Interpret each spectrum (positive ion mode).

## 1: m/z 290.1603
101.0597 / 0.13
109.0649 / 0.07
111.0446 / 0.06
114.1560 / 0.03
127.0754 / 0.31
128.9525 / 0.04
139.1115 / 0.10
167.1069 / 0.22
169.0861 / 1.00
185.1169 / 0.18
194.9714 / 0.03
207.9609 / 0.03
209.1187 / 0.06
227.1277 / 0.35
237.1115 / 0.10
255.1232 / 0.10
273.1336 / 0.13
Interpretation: Peaks explained: 227.1277 C12H19O4+, 169.0861 C9H13O3+, 167.1069 C10H15O2+, 127.0754 C7H11O2+. Composition C13H24NO6+; not identified further. Eluted at 0.6 min.

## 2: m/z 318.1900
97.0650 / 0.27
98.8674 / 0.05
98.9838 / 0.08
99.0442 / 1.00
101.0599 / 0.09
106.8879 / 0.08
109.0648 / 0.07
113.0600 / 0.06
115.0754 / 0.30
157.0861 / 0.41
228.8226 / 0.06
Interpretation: C15H28NO6+; most likely C15H24O6 as [M+NH4]+. No structure assigned. Eluted at 1.5 min.

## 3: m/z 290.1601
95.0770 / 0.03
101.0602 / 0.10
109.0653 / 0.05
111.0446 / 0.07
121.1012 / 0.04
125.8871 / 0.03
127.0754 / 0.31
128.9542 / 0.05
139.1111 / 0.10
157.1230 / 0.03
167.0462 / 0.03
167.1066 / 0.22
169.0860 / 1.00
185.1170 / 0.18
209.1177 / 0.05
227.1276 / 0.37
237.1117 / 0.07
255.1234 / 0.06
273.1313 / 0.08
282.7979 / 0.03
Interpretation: Assigned ions: 227.1276 C12H19O4+, 169.0860 C9H13O3+. Composition C13H24NO6+; not identified further. Eluted at 1.7 min.

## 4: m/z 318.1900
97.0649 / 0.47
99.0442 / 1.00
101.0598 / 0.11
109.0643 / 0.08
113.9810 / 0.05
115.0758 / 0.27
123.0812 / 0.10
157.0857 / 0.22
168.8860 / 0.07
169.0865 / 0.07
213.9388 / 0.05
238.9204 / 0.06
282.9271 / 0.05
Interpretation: C15H28NO6+; most likely C15H24O6 as [M+NH4]+. No structure assigned. Eluted at 2.6 min.

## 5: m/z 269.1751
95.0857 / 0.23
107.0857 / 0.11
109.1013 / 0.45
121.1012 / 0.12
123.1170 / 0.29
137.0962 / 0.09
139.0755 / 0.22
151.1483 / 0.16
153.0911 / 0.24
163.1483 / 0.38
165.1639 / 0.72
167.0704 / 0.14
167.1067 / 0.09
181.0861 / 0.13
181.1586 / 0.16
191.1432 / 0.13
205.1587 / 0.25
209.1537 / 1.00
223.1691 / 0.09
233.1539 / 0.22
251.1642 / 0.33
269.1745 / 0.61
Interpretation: Composition C15H25O4+; not identified further. Eluted at 2.7 min.

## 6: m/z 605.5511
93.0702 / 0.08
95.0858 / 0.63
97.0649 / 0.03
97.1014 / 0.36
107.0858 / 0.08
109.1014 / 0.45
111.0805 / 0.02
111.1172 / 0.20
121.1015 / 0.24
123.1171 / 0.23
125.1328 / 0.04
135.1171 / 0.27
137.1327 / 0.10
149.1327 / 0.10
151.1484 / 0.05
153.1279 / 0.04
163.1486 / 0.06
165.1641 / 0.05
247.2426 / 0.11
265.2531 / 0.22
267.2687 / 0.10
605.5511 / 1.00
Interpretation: Peaks explained: 109.1014 C8H13+, 97.1014 C7H13+, 95.0858 C7H11+. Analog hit: DG 34:1 | [M+H-H2O]+ | delta +28.0313 | +C2H4. Ion formula C39H73O4+. The scaffold is a hypothesis. Eluted at 2.8 min.

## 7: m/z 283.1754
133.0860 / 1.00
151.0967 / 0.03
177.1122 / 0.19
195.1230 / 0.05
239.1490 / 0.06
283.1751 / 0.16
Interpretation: Best structure, with high confidence: Hexaethylene glycol, OCCOCCOCCOCCOCCOCCO (C12H26O7, [M+H]+). Likely class: Organooxygen compounds. Eluted at 3.0 min.
Ranked candidates for C12H26O7 [M+H]+: 0.96 Hexaethylene glycol, OCCOCCOCCOCCOCCOCCO; 0.04 none of these

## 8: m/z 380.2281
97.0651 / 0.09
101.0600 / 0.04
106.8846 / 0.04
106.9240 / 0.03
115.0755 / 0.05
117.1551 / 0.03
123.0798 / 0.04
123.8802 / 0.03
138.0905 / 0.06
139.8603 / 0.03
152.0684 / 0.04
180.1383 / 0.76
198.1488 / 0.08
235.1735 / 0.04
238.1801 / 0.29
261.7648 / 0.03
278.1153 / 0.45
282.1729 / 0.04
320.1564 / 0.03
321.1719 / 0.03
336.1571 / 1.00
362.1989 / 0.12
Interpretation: No confident match or formula. Eluted at 3.0 min.

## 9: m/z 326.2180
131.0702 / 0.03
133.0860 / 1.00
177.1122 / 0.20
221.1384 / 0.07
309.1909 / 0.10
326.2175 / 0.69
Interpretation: Main product ions: 309.1909 C14H29O7+, 221.1384 C10H21O5+, 177.1122 C8H17O4+, 133.0860 C6H13O3+. C14H32NO7+; most likely C14H28O7 as [M+NH4]+. No structure assigned. Eluted at 4.1 min.
Ranked candidates: 0.50 21-Crown-7, C1COCCOCCOCCOCCOCCOCCO1 as [M+NH4]+; 0.14 C=COCCOCCOCCOCCOCCOCCO as [M+NH4]+; 0.05 2-methyl-1,3,6,9,12,15,18-heptaoxacycloicosane, CC1OCCOCCOCCOCCOCCOCCO1 as [M+NH4]+; 0.04 NCCOCCOCCOCCOCCOCCOCCO as [M+H]+; 0.27 none of these

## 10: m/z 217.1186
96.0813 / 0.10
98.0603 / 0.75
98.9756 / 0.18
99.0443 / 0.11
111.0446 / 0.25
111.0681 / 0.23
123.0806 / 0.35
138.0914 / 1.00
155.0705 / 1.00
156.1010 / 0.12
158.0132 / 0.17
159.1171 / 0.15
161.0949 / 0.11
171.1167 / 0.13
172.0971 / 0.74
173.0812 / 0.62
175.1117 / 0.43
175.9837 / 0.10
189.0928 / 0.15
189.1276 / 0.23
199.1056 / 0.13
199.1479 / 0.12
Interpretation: Composition C9H17N2O4+; not identified further. Eluted at 4.3 min.

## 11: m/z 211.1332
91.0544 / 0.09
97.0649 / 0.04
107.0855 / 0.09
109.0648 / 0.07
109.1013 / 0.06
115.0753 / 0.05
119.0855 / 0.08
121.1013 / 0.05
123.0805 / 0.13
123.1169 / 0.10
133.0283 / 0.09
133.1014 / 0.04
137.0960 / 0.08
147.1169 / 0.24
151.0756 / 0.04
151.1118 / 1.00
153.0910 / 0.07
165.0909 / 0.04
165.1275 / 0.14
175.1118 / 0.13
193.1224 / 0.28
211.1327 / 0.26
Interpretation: Peaks explained: 193.1224 C12H17O2+, 151.1118 C10H15O+. C12H19O3+; most likely C12H18O3 as [M+H]+. No structure assigned. Eluted at 4.6 min.

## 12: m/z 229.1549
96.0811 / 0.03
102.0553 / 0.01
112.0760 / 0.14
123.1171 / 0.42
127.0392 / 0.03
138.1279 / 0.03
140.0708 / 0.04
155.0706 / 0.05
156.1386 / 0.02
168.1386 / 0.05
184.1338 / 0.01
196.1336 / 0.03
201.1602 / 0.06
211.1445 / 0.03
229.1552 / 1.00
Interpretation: Composition C11H21N2O3+; not identified further. Eluted at 5.1 min.
Ranked candidates for C11H20N2O3 [M+H]+: 0.16 a-Methyldethiobiotin, CC(CCCCC1NC(O)=NC1C)C(=O)O; 0.04 CC1C(NC(N)=O)CCC(C(=O)O)C1(C)C; 0.80 none of these

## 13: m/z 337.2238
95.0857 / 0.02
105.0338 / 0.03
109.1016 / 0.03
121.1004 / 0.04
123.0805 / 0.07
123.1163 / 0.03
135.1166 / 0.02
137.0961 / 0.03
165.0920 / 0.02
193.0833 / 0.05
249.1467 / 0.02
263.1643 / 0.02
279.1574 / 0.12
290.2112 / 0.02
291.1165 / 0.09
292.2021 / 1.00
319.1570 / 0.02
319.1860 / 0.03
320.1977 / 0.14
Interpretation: Formula C17H28N4O3 ([M+H]+), rings plus double bonds: 6. No structure assigned. Eluted at 5.9 min.

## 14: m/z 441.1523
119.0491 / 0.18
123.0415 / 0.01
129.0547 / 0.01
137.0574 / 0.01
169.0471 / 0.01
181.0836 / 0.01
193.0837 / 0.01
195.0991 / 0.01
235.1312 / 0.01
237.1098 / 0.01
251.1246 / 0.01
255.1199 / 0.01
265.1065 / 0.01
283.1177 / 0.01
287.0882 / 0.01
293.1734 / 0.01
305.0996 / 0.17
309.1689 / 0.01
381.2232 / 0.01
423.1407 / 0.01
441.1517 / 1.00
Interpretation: C22H26NaO8+; most likely C22H26O8 as [M+Na]+. No structure assigned. Likely class: Benzene and substituted derivatives. Eluted at 6.4 min.
Ranked candidates for C22H26O8 [M+Na]+: 0.13 Cc1ccc(C(=O)OCC(O)C(O)C(O)C(O)COC(=O)c2ccc(C)cc2)cc1 (in silico); 0.03 O=C(Cc1ccccc1)OCC(O)C(O)C(O)C(O)COC(=O)Cc1ccccc1; 0.84 none of these

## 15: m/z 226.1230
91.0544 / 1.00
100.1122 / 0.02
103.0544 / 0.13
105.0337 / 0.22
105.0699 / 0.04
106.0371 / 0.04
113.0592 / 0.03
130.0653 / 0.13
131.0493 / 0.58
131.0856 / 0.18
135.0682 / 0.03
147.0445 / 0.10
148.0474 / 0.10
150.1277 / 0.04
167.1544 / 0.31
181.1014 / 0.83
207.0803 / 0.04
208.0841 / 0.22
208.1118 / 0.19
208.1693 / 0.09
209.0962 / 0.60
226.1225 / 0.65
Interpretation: Fragments: 209.0962 C15H13O+, 181.1014 C14H13+, 131.0493 C9H7O+, 91.0544 C7H7+. C15H16NO+; most likely C15H15NO as [M+H]+. No structure assigned. Eluted at 6.6 min.

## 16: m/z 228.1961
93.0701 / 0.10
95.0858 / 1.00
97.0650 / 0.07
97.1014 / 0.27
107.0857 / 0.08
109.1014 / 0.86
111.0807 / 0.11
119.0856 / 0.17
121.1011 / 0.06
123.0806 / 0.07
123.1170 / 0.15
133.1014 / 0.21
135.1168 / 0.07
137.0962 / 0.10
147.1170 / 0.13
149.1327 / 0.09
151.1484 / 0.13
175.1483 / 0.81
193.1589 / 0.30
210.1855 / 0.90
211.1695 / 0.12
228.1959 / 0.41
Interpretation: Peaks explained: 210.1855 C13H24NO+, 193.1589 C13H21O+, 175.1483 C13H19+, 109.1014 C8H13+, 97.1014 C7H13+, 95.0858 C7H11+. Composition C13H26NO2+; not identified further. Likely class: Fatty Acyls. Eluted at 6.8 min.

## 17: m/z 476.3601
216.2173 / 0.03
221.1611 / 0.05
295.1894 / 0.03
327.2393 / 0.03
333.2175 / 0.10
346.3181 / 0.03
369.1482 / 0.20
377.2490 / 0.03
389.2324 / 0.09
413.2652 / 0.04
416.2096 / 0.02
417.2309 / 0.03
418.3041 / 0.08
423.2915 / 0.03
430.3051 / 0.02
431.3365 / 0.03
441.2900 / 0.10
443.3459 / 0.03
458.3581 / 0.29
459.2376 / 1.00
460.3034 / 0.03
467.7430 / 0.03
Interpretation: No annotation. Eluted at 7.1 min.

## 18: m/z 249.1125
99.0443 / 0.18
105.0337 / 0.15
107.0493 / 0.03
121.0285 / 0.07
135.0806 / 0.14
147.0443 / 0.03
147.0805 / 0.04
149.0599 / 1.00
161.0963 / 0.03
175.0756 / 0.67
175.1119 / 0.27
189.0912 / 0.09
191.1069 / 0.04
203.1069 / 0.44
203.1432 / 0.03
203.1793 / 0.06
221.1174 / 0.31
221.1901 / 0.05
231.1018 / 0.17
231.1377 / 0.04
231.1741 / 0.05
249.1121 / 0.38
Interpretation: Composition C14H17O4+; not identified further. Eluted at 7.1 min.

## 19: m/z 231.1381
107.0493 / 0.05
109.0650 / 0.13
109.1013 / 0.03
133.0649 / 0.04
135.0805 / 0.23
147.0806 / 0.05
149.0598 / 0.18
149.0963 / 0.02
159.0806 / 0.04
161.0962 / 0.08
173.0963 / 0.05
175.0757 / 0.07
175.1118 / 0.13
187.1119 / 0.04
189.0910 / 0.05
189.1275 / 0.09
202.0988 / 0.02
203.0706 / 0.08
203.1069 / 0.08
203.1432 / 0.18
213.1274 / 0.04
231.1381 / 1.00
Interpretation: Composition C15H19O2+; not identified further. Eluted at 7.6 min.

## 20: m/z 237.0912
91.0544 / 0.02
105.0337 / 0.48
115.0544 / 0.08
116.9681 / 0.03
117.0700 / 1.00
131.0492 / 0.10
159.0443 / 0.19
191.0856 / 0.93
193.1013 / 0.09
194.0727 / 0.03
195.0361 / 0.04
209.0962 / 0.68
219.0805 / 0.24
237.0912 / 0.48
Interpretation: Best ion formula, uncertain: C16H13O2+. Eluted at 7.8 min.

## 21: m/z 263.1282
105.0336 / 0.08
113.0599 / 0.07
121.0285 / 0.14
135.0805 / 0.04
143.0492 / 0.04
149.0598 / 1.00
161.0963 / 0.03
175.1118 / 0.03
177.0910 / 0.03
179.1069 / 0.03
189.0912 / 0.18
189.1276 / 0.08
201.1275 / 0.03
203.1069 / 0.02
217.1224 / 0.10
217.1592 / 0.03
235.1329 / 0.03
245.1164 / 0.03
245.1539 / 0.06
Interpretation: Fragments: 189.0912 C12H13O2+, 149.0598 C9H9O2+, 121.0285 C7H5O2+. Composition C15H19O4+; not identified further. Eluted at 7.9 min.

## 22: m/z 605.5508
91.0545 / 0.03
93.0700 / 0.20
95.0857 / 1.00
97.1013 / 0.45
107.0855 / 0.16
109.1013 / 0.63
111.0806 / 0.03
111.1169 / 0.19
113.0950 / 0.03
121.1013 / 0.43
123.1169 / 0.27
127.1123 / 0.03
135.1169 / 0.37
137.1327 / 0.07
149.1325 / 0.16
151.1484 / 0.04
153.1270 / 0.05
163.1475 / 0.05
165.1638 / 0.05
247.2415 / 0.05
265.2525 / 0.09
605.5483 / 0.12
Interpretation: Composition C39H73O4+; not identified further. Likely class: Glycerolipids. Eluted at 8.1 min.

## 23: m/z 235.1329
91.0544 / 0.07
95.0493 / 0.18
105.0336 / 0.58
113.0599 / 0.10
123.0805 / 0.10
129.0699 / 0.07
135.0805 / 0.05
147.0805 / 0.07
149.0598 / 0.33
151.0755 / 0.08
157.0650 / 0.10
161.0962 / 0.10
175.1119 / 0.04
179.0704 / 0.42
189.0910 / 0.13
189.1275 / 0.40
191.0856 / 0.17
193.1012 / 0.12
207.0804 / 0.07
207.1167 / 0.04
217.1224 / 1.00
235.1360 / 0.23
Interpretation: Peaks explained: 217.1224 C14H17O2+, 189.1275 C13H17O+, 179.0704 C10H11O3+, 105.0336 C7H5O+. Composition C14H19O3+; not identified further. Eluted at 9.3 min.

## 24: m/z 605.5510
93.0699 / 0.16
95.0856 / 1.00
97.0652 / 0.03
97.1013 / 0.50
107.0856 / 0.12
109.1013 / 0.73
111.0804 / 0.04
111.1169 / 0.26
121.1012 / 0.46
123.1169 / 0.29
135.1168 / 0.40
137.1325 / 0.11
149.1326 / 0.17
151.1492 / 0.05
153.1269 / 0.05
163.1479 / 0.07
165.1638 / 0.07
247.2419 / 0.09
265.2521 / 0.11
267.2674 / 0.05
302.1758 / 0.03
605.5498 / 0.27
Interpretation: Main product ions: 109.1013 C8H13+, 97.1013 C7H13+, 95.0856 C7H11+. Composition C39H73O4+; not identified further. Likely class: Glycerolipids. Eluted at 9.5 min.

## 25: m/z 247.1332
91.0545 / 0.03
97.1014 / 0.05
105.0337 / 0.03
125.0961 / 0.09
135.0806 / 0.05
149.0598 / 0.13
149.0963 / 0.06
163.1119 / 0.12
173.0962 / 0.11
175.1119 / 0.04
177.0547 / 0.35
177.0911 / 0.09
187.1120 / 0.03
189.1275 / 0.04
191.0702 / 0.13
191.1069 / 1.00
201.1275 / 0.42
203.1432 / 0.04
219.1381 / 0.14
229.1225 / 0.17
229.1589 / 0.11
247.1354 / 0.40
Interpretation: Composition C15H19O3+; not identified further. Eluted at 9.5 min.

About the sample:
Organism or sample type: Homo sapiens
Acquired on: LTQ Orbitrap Velos
Sample metadata: method: lipidomics, positive mode, LC-MS/MS, LTQ Orbitrap Velos; time: 36 h; extract: MPLEx chloroform/methanol, lipid phase; treatment: icMERS-CoV infection; material: primary human airway epithelial cells
Project: Primary human airway epithelial cells lipidome response to an icMERS coronavirus
Tags: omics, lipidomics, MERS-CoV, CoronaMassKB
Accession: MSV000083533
